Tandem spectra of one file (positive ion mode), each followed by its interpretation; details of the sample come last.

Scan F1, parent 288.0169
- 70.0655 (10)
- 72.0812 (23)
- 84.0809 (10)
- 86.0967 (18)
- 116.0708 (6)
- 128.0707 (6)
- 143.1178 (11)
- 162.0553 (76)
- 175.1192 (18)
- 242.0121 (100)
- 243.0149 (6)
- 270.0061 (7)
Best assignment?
Ion C10H10NO7S+, likely [M+H]+ of C10H9NO7S; structure open. Estimated probability 0.93. It comes off at 32 s.
Chance of each structure for C10H9NO7S [M+H]+: O=C(O)CC1C(=O)Nc2ccc(OS(=O)(=O)O)cc21 (in silico) 0.11; something else 0.89
Annotated peaks: 270.0061: C10H8NO6S+ (H2O lost); 242.0121: C9H8NO5S+ (CH2O2 lost); 162.0553: C9H8NO2+

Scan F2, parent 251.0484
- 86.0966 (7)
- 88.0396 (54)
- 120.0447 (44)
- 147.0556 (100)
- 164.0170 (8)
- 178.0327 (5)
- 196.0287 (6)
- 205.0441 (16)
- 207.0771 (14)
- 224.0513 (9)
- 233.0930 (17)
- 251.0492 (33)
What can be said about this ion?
Ion C11H11N2O3S+, likely [M+H]+ of C11H10N2O3S; structure open. Estimated probability 0.95. It comes off at 61 s.
Chance of each structure for C11H10N2O3S [M+H]+: O=C(O)C1CSC2(N1)C(=O)Nc1ccccc12 0.18; O=C(O)C1CSC2Nc3ccccc3C(=O)N21 (in silico) 0.09; something else 0.73
Annotated peaks: 251.0492: precursor; 207.0771: C10H11N2O3+ (CS lost); 205.0441: C10H9N2OS+ (CH2O2 lost); 178.0327: C9H8NOS+ (C2H3NO2 lost); 164.0170: C8H6NOS+ (C3H5NO2 lost); 147.0556: C8H7N2O+; 120.0447: C7H6NO+; 88.0396: C3H6NO2+

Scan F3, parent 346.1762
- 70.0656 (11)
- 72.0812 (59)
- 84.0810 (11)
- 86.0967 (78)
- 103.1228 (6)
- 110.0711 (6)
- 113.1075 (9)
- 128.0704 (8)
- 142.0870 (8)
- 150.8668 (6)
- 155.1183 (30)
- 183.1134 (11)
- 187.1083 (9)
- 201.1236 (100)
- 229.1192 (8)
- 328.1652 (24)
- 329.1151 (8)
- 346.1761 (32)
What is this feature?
Ion formula probably C18H24N3O4+. Estimated probability 0.70. It comes off at 124 s.
Chance of each structure for C18H23N3O4 [M+H]+: CC(=O)NC(CCCCNCC(=O)c1c[nH]c2ccccc12)C(=O)O (in silico) 0.16; something else 0.84
Annotated peaks: 346.1761: precursor; 328.1652: C18H22N3O3+ (H2O lost); 229.1192: C10H17N2O4+; 201.1236: C9H17N2O3+; 187.1083: C8H15N2O3+; 183.1134: C9H15N2O2+; 155.1183: C8H15N2O+; 142.0870: C7H12NO2+; 128.0704: C6H10NO2+; 113.1075: C6H13N2+; 110.0711: C5H8N3+; 103.1228: C5H15N2+; 86.0967: C5H12N+; 84.0810: C5H10N+; 72.0812: C4H10N+; 70.0656: C4H8N+

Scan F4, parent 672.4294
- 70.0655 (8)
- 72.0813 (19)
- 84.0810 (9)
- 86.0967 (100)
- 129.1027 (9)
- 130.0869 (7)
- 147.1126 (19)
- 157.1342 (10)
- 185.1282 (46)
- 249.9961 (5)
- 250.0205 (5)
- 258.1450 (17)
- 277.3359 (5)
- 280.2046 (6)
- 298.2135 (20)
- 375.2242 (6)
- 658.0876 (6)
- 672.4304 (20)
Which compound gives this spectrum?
Ion C31H58N7O9+, likely [M+H]+ of C31H57N7O9; structure open. Class: Carboxylic acids and derivatives. Estimated probability 0.97. It comes off at 130 s.
Annotated peaks: 672.4304: precursor; 375.2242: C16H31N4O6+; 298.2135: C15H28N3O3+; 258.1450: C11H20N3O4+; 185.1282: C9H17N2O2+; 157.1342: C8H17N2O+; 147.1126: C6H15N2O2+; 130.0869: C6H12NO2+; 129.1027: C6H13N2O+; 86.0967: C5H12N+; 84.0810: C5H10N+; 72.0813: C4H10N+; 70.0655: C4H8N+

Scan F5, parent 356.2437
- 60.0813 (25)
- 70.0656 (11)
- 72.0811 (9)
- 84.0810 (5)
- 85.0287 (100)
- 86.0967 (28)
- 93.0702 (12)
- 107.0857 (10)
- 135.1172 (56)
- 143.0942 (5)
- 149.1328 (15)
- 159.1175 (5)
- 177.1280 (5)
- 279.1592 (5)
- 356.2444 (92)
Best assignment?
Lipid: CAR 12:2;O (C19H33NO5, [M+H]+). Only the carbons, unsaturation and extra oxygens of the chain are known. It comes off at 192 s.
Annotated peaks: 356.2444: precursor; 279.1592: C16H23O4+ (C3H11NO lost); 177.1280: C12H17O+; 159.1175: C12H15+; 149.1328: C11H17+; 135.1172: C10H15+; 107.0857: C8H11+; 93.0702: C7H9+; 86.0967: C5H12N+; 85.0287: C4H5O2+; 84.0810: C5H10N+; 72.0811: C4H10N+; 70.0656: C4H8N+; 60.0813: C3H10N+

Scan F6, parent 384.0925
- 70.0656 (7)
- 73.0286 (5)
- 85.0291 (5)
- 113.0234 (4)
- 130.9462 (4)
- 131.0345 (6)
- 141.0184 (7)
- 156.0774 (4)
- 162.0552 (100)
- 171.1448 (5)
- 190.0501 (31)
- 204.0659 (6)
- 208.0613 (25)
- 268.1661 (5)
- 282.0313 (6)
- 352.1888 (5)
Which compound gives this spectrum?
Composition C16H18NO10+; not identified further. Class: Organooxygen compounds. Estimated probability 0.99. It comes off at 62 s.
Annotated peaks: 208.0613: C10H10NO4+; 204.0659: C11H10NO3+; 190.0501: C10H8NO3+; 162.0552: C9H8NO2+; 141.0184: C6H5O4+; 131.0345: C5H7O4+; 113.0234: C5H5O3+; 85.0291: C4H5O2+; 73.0286: C3H5O2+; 70.0656: C4H8N+

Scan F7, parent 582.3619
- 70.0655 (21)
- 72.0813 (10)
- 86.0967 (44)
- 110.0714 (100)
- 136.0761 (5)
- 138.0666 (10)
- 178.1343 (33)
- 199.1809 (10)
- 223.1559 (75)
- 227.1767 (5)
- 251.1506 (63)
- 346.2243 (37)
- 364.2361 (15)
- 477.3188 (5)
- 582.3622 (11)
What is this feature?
Ion C27H48N7O7+, likely [M+H]+ of C27H47N7O7; structure open. Estimated probability 0.96. It comes off at 155 s.
Annotated peaks: 582.3622: precursor; 477.3188: C24H41N6O4+; 364.2361: C18H30N5O3+; 227.1767: C12H23N2O2+; 223.1559: C11H19N4O+; 199.1809: C11H23N2O+; 178.1343: C10H16N3+; 138.0666: C6H8N3O+; 136.0761: C8H10NO+; 110.0714: C5H8N3+; 86.0967: C5H12N+; 72.0813: C4H10N+; 70.0655: C4H8N+

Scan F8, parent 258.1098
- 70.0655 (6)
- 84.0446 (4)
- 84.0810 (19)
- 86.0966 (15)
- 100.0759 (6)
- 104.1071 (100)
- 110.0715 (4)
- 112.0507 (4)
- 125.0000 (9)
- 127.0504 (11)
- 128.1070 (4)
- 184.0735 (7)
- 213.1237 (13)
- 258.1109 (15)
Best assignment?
Composition C8H21NO6P+; not identified further. Class: Glycerophospholipids. Estimated probability 1.00. It comes off at 19 s.
Annotated peaks: 258.1109: precursor; 184.0735: C5H15NO4P+ (C3H6O2 lost); 128.1070: C7H14NO+; 125.0000: C2H6O4P+; 104.1071: C5H14NO+; 100.0759: C5H10NO+; 86.0966: C5H12N+; 84.0810: C5H10N+; 84.0446: C4H6NO+; 70.0655: C4H8N+

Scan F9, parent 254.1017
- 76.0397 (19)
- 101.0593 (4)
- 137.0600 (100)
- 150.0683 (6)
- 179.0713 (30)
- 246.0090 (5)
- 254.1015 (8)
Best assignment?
Ion C12H16NO5+, likely [M+H]+ of C12H15NO5; structure open. Class: Carboxylic acids and derivatives. Estimated probability 0.98. It comes off at 76 s.
Chance of each structure for C12H15NO5 [M+H]+: 2-[3-(4-hydroxy-3-methoxyphenyl)propanoylamino]acetic acid, COc1cc(CCC(=O)NCC(=O)O)ccc1O (in silico) 0.15; something else 0.85
Annotated peaks: 254.1015: precursor; 179.0713: C10H11O3+ (C2H5NO2 lost); 137.0600: C8H9O2+; 101.0593: C5H9O2+; 76.0397: C2H6NO2+

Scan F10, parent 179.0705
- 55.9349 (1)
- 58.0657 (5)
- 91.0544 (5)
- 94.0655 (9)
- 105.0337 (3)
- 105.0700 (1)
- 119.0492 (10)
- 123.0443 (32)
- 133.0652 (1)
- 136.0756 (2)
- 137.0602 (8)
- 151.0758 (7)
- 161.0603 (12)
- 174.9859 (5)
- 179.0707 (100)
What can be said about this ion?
Ion C10H11O3+, likely [M+H]+ of C10H10O3; structure open. Estimated probability 0.91. It comes off at 115 s.
Chance of each structure for C10H10O3 [M+H]+: 5,6-dihydroxy-2-methyl-2,3-dihydroinden-1-one, CC1Cc2cc(O)c(O)cc2C1=O 0.17; 3-(3,4-dihydroxyphenyl)-2-methylprop-2-enal, CC(C=O)=Cc1ccc(O)c(O)c1 0.04; 6,7-dihydroxy-3,4-dihydro-2H-naphthalen-1-one, O=C1CCCc2cc(O)c(O)cc21 0.03; something else 0.76
Annotated peaks: 179.0707: precursor; 161.0603: C10H9O2+ (H2O lost); 151.0758: C9H11O2+ (CO lost); 137.0602: C8H9O2+ (C2H2O lost); 133.0652: C9H9O+ (CH2O2 lost); 123.0443: C7H7O2+ (C3H4O lost); 119.0492: C8H7O+ (C2H4O2 lost); 105.0700: C8H9+ (C2H2O3 lost); 105.0337: C7H5O+ (C3H6O2 lost); 91.0544: C7H7+ (C3H4O3 lost)

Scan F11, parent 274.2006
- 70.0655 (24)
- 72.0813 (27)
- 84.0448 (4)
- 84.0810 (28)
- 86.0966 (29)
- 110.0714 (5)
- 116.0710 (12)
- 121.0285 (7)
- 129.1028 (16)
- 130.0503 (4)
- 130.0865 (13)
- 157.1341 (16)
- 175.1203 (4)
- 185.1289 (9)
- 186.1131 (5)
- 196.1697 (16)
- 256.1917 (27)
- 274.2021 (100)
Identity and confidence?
Ion C14H28NO4+, likely [M+H]+ of C14H27NO4; structure open. Estimated probability 0.77. It comes off at 26 s.
Chance of each structure for C14H27NO4 [M+H]+: 2-(nonylamino)pentanedioic acid, CCCCCCCCCNC(CCC(=O)O)C(=O)O 0.11; something else 0.89
Annotated peaks: 274.2021: precursor; 256.1917: C14H26NO3+ (H2O lost); 196.1697: C12H22NO+ (C2H6O3 lost); 186.1131: C9H16NO3+ (C5H12O lost); 130.0865: C6H12NO2+; 130.0503: C5H8NO3+; 121.0285: C7H5O2+; 116.0710: C5H10NO2+; 86.0966: C5H12N+; 84.0810: C5H10N+; 84.0448: C4H6NO+; 72.0813: C4H10N+; 70.0655: C4H8N+

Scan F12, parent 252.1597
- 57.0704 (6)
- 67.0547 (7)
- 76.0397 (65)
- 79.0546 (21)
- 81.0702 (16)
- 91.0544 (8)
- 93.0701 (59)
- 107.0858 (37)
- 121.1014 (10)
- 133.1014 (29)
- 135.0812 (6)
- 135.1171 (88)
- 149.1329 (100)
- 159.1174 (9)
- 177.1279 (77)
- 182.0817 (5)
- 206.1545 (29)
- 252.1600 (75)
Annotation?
Composition C14H22NO3+; not identified further. Class: Carboxylic acids and derivatives. Estimated probability 0.99. It comes off at 197 s.
Annotated peaks: 252.1600: precursor; 206.1545: C13H20NO+ (CH2O2 lost); 182.0817: C9H12NO3+ (C5H10 lost); 177.1279: C12H17O+ (C2H5NO2 lost); 159.1174: C12H15+ (C2H7NO3 lost); 149.1329: C11H17+; 135.1171: C10H15+; 135.0812: C9H11O+; 133.1014: C10H13+; 121.1014: C9H13+; 107.0858: C8H11+; 93.0701: C7H9+; 91.0544: C7H7+; 81.0702: C6H9+; 79.0546: C6H7+; 76.0397: C2H6NO2+; 67.0547: C5H7+; 57.0704: C4H9+

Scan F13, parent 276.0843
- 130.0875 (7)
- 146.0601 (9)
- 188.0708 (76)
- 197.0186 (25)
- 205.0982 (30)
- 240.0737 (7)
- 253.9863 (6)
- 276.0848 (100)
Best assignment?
Ion C12H15NNaO5+, likely [M+Na]+ of C12H15NO5; structure open. Class: Carboxylic acids and derivatives. Another ion of the same compound would help confirm this. Estimated probability 0.91. It comes off at 76 s.
Annotated peaks: 276.0848: precursor; 188.0708: C11H10NO2+ (CH5NaO3 lost); 146.0601: C9H8NO+; 130.0875: C6H12NO2+

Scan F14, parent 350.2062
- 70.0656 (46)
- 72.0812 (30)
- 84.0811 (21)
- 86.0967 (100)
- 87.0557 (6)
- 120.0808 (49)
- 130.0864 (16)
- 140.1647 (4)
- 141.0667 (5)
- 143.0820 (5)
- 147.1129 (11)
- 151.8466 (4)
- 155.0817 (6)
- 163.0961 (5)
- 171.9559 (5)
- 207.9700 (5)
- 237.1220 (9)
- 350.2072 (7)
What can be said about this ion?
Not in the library, but it fragments like H-Leu-Phe-OH (CC(C)CC(N)C(=O)NC(Cc1ccccc1)C(=O)O) offset by +71.0371 = +C3H5NO. Likely C18H27N3O4, observed as [M+H]+. The link is tentative. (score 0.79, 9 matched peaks). It comes off at 134 s.
Annotated peaks: 350.2072: precursor; 155.0817: C7H11N2O2+; 147.1129: C6H15N2O2+; 130.0864: C6H12NO2+; 120.0808: C8H10N+; 86.0967: C5H12N+; 84.0811: C5H10N+; 72.0812: C4H10N+; 70.0656: C4H8N+

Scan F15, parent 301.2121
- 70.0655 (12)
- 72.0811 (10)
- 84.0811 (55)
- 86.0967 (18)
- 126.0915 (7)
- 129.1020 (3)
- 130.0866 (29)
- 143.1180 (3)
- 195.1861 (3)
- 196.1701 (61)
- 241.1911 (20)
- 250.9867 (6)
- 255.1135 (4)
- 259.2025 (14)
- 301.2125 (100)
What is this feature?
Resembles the [M+H]+ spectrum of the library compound (CCCNCCCCC(NC(C)=O)C(=O)O, m/z 231.1703); the precursor differs by +C4H6O. That gives C15H28N2O4 ([M+H]+). The scaffold is a hypothesis. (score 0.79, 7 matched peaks). It comes off at 135 s.
Annotated peaks: 301.2125: precursor; 259.2025: C13H27N2O3+ (C2H2O lost); 241.1911: C13H25N2O2+ (C2H4O2 lost); 196.1701: C12H22NO+; 130.0866: C6H12NO2+; 126.0915: C7H12NO+; 86.0967: C5H12N+; 84.0811: C5H10N+

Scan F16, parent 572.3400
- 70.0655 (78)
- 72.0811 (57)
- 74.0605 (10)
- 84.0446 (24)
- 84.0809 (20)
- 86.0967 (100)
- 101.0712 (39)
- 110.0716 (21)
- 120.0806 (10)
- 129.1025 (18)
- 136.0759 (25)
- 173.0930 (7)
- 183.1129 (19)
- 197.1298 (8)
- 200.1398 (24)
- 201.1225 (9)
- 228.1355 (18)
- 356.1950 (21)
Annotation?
Ion C25H46N7O8+, likely [M+H]+ of C25H45N7O8; structure open. Estimated probability 0.96. It comes off at 164 s.
Annotated peaks: 228.1355: C10H18N3O3+; 200.1398: C9H18N3O2+; 197.1298: C10H17N2O2+; 183.1129: C9H15N2O2+; 173.0930: C7H13N2O3+; 136.0759: C8H10NO+; 129.1025: C6H13N2O+; 120.0806: C8H10N+; 110.0716: C5H8N3+; 101.0712: C4H9N2O+; 86.0967: C5H12N+; 84.0809: C5H10N+; 84.0446: C4H6NO+; 74.0605: C3H8NO+; 72.0811: C4H10N+; 70.0655: C4H8N+

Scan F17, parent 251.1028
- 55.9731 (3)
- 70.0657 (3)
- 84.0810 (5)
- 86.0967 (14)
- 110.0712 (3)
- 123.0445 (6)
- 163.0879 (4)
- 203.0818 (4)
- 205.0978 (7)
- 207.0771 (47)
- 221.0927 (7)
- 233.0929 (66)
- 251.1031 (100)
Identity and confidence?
Composition C12H15N2O4+; not identified further. Estimated probability 0.99. It comes off at 42 s.
Annotated peaks: 251.1031: precursor; 233.0929: C12H13N2O3+ (H2O lost); 221.0927: C11H13N2O3+ (CH2O lost); 207.0771: C10H11N2O3+ (C2H4O lost); 205.0978: C11H13N2O2+ (CH2O2 lost); 203.0818: C11H11N2O2+ (CH4O2 lost); 163.0879: C9H11N2O+ (C3H4O3 lost); 123.0445: C7H7O2+; 84.0810: C5H10N+; 70.0657: C4H8N+

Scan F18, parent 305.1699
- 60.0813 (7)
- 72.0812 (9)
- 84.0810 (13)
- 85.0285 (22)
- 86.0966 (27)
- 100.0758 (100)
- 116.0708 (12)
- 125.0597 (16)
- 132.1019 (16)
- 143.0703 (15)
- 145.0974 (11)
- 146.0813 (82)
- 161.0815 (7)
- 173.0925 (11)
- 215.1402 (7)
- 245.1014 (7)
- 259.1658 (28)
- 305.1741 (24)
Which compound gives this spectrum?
Ion C13H25N2O6+, likely [M+H]+ of C13H24N2O6; structure open. Estimated probability 0.96. It comes off at 33 s.
Chance of each structure for C13H24N2O6 [M+H]+: CCC(C)C(NC(=O)C(NC(C)C(=O)O)C(C)O)C(=O)O (in silico) 0.05; CCC(C)C(NC(=O)C(C)NC(C(=O)O)C(C)O)C(=O)O (in silico) 0.05; something else 0.90
Annotated peaks: 305.1741: precursor; 259.1658: C12H23N2O4+ (CH2O2 lost); 245.1014: C11H17O6+ (C2H8N2 lost); 215.1402: C10H19N2O3+ (C3H6O3 lost); 173.0925: C7H13N2O3+; 161.0815: C7H13O4+; 146.0813: C6H12NO3+; 145.0974: C6H13N2O2+; 143.0703: C7H11O3+; 132.1019: C6H14NO2+; 125.0597: C7H9O2+; 116.0708: C5H10NO2+; 100.0758: C5H10NO+; 86.0966: C5H12N+; 85.0285: C4H5O2+; 84.0810: C5H10N+; 72.0812: C4H10N+; 60.0813: C3H10N+

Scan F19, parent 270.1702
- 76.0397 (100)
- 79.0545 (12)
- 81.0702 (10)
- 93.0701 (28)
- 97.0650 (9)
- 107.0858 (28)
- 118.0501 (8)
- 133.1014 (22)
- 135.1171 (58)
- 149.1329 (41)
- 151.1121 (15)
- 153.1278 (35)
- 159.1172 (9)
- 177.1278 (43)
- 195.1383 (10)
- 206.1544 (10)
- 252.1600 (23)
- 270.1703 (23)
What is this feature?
Ion C14H24NO4+, likely [M+H]+ of C14H23NO4; structure open. Estimated probability 0.71. It comes off at 197 s.
Chance of each structure for C14H23NO4 [M+H]+: CCCCCC1C(=O)CCC1CC(=O)NCC(=O)O (in silico) 0.12; something else 0.88
Annotated peaks: 270.1703: precursor; 252.1600: C14H22NO3+ (H2O lost); 206.1544: C13H20NO+ (CH2O2 + H2O lost); 195.1383: C12H19O2+ (C2H5NO2 lost); 177.1278: C12H17O+ (C2H7NO3 lost); 159.1172: C12H15+; 153.1278: C10H17O+; 151.1121: C10H15O+; 149.1329: C11H17+; 135.1171: C10H15+; 133.1014: C10H13+; 118.0501: C4H8NO3+; 107.0858: C8H11+; 97.0650: C6H9O+; 93.0701: C7H9+; 81.0702: C6H9+; 79.0545: C6H7+; 76.0397: C2H6NO2+

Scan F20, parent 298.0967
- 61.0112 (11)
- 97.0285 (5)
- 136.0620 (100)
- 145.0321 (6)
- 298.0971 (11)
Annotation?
Putatively 5'-methylthioadenosine (C11H15N5O3S, [M+H]+): CSCC1OC(n2cnc3c(N)ncnc32)C(O)C1O Stereochemistry is not determined. Compound class: Nucleosides, nucleotides, and analogues / 5-deoxyribonucleosides. It comes off at 28 s.
Annotated peaks: 298.0971: precursor; 145.0321: C6H9O2S+; 136.0620: C5H6N5+ protonated adenine; 97.0285: C5H5O2+; 61.0112: C2H5S+

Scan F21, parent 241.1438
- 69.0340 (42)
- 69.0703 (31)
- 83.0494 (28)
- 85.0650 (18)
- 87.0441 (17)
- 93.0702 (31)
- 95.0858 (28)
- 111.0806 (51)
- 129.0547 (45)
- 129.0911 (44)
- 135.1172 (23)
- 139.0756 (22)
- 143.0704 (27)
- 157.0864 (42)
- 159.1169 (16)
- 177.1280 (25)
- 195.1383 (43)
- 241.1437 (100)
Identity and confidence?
Ion C13H21O4+, likely [M+H]+ of C13H20O4; structure open. Estimated probability 0.90. It comes off at 185 s.
Annotated peaks: 241.1437: precursor; 195.1383: C12H19O2+ (CH2O2 lost); 177.1280: C12H17O+ (CH2O2 + H2O lost); 159.1169: C12H15+ (CH6O4 lost); 157.0864: C8H13O3+ (C5H8O lost); 143.0704: C7H11O3+ (C6H10O lost); 139.0756: C8H11O2+; 135.1172: C10H15+; 129.0911: C7H13O2+; 129.0547: C6H9O3+; 111.0806: C7H11O+; 95.0858: C7H11+; 93.0702: C7H9+; 87.0441: C4H7O2+; 85.0650: C5H9O+; 83.0494: C5H7O+; 69.0703: C5H9+; 69.0340: C4H5O+

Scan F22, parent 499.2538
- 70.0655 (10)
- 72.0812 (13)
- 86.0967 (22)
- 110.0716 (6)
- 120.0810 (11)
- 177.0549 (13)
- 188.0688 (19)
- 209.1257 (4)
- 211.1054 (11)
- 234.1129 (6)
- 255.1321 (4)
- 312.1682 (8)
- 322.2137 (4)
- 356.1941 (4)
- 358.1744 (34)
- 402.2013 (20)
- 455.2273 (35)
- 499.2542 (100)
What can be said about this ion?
Ion C24H36N4NaO6+, likely [M+Na]+ of C24H36N4O6; structure open. Estimated probability 0.95. It comes off at 184 s.
Chance of each structure for C24H36N4O6 [M+Na]+: CCC(C)C(N)C(=O)NC(C(=O)NC(Cc1ccccc1)C(=O)N1CCCC1C(=O)O)C(C)O (in silico) 0.10; CCC(C)C(NC(=O)C(N)C(C)O)C(=O)NC(Cc1ccccc1)C(=O)N1CCCC1C(=O)O (in silico) 0.04; something else 0.86
Annotated peaks: 499.2542: precursor; 455.2273: C22H32N4NaO5+ (C2H4O lost); 358.1744: C17H25N3NaO4+; 356.1941: C18H27N3NaO3+; 312.1682: C16H23N3NaO2+; 255.1321: C10H20N2NaO4+; 234.1129: C13H16NO3+; 211.1054: C8H16N2NaO3+; 188.0688: C9H11NNaO2+; 177.0549: C10H9O3+; 120.0810: C8H10N+; 110.0716: C5H8N3+; 86.0967: C5H12N+; 72.0812: C4H10N+; 70.0655: C4H8N+

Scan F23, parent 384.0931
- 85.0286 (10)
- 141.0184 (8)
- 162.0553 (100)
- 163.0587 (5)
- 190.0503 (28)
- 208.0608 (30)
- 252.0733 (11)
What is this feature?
Ion C16H18NO10+, likely [M+H]+ of C16H17NO10; structure open. Class: Organooxygen compounds. Estimated probability 0.98. It comes off at 31 s.
Annotated peaks: 208.0608: C10H10NO4+; 190.0503: C10H8NO3+; 162.0553: C9H8NO2+; 141.0184: C6H5O4+; 85.0286: C4H5O2+

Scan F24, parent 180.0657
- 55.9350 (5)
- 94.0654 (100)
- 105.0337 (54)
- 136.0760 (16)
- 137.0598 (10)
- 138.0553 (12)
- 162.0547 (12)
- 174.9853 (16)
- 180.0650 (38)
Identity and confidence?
Ion C9H10NO3+, likely [M+H]+ of C9H9NO3; structure open. Class: Benzene and substituted derivatives. Estimated probability 0.95. It comes off at 97 s.
Chance of each structure for C9H9NO3 [M+H]+: 4-Acetamidobenzoic acid, CC(=O)Nc1ccc(C(=O)O)cc1 0.38; Hippuric acid, O=C(O)CNC(=O)c1ccccc1 0.05; something else 0.57
Annotated peaks: 180.0650: precursor; 162.0547: C9H8NO2+ (H2O lost); 138.0553: C7H8NO2+ (C2H2O lost); 137.0598: C8H9O2+ (HNCO lost); 136.0760: C8H10NO+ (CO2 lost); 105.0337: C7H5O+ (C2H5NO2 lost); 94.0654: C6H8N+ (C3H2O3 lost)

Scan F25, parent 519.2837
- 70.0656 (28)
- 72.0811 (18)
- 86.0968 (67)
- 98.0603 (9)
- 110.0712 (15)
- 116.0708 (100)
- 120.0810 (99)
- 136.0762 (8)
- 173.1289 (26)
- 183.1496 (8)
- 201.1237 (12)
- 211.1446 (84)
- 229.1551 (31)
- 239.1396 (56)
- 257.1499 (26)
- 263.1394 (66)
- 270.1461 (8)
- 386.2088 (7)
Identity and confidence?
Ion C26H39N4O7+, likely [M+H]+ of C26H38N4O7; structure open. Estimated probability 0.95. It comes off at 181 s.
Annotated peaks: 386.2088: C21H28N3O4+; 270.1461: C12H20N3O4+; 263.1394: C14H19N2O3+; 257.1499: C12H21N2O4+; 239.1396: C12H19N2O3+; 229.1551: C11H21N2O3+; 211.1446: C11H19N2O2+; 201.1237: C9H17N2O3+; 183.1496: C10H19N2O+; 173.1289: C8H17N2O2+; 136.0762: C8H10NO+; 120.0810: C8H10N+; 116.0708: C5H10NO2+; 110.0712: C5H8N3+; 98.0603: C5H8NO+; 86.0968: C5H12N+; 72.0811: C4H10N+; 70.0656: C4H8N+

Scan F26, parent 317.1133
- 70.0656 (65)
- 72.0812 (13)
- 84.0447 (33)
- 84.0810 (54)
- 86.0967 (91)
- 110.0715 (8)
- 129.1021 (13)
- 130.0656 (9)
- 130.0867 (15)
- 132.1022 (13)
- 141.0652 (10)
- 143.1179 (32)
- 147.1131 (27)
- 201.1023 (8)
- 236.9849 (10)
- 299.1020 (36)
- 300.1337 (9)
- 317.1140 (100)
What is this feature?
Best formula C16H16N2O5 as [M+H]+; not identified further. It comes off at 32 s.
Annotated peaks: 317.1140: precursor; 299.1020: C16H15N2O4+ (H2O lost); 201.1023: C12H13N2O+; 141.0652: C6H9N2O2+; 130.0867: C6H12NO2+; 130.0656: C9H8N+; 84.0810: C5H10N+; 84.0447: C4H6NO+; 72.0812: C4H10N+; 70.0656: C4H8N+

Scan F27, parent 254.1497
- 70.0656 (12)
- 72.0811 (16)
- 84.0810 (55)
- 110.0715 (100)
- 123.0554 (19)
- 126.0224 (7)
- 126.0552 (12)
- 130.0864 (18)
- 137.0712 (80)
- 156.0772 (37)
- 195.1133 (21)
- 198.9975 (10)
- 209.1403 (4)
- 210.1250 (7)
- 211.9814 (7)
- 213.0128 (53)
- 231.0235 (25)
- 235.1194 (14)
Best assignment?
Ion C12H20N3O3+, likely [M+H]+ of C12H19N3O3; structure open. Class: Carboxylic acids and derivatives. Estimated probability 0.90. It comes off at 14 s.
Annotated peaks: 210.1250: C10H16N3O2+ (C2H4O lost); 195.1133: C10H15N2O2+ (C2H5NO lost); 156.0772: C6H10N3O2+ (C6H10O lost); 137.0712: C7H9N2O+; 130.0864: C6H12NO2+; 126.0552: C6H8NO2+; 123.0554: C6H7N2O+; 110.0715: C5H8N3+; 84.0810: C5H10N+; 72.0811: C4H10N+; 70.0656: C4H8N+

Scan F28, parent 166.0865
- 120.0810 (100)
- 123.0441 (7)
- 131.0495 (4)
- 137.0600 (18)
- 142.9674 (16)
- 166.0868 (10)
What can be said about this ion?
Composition C9H12NO2+; not identified further. Estimated probability 1.00. It comes off at 50 s.
Annotated peaks: 166.0868: precursor; 137.0600: C8H9O2+ (CH3N lost); 131.0495: C9H7O+ (H2O + NH3 lost); 123.0441: C7H7O2+ (C2H5N lost); 120.0810: C8H10N+ (CH2O2 lost)

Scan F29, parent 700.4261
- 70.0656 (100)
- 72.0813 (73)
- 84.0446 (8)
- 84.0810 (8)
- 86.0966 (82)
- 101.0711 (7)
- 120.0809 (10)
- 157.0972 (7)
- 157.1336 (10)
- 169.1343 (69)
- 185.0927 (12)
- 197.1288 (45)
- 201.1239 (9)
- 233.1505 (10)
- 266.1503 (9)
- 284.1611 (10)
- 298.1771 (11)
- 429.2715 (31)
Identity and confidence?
Ion C32H58N7O10+, likely [M+H]+ of C32H57N7O10; structure open. Estimated probability 0.98. It comes off at 191 s.
Annotated peaks: 266.1503: C13H20N3O3+; 201.1239: C9H17N2O3+; 197.1288: C10H17N2O2+; 185.0927: C8H13N2O3+; 169.1343: C9H17N2O+; 157.1336: C8H17N2O+; 157.0972: C7H13N2O2+; 120.0809: C8H10N+; 101.0711: C4H9N2O+; 86.0966: C5H12N+; 84.0810: C5H10N+; 84.0446: C4H6NO+; 72.0813: C4H10N+; 70.0656: C4H8N+

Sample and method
Source: Mus musculus
Acquired on: Q Exactive
Method: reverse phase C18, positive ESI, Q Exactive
Extract: methanol-water (1:1)
Data set: ABX 3D Mouse Plates 1-16
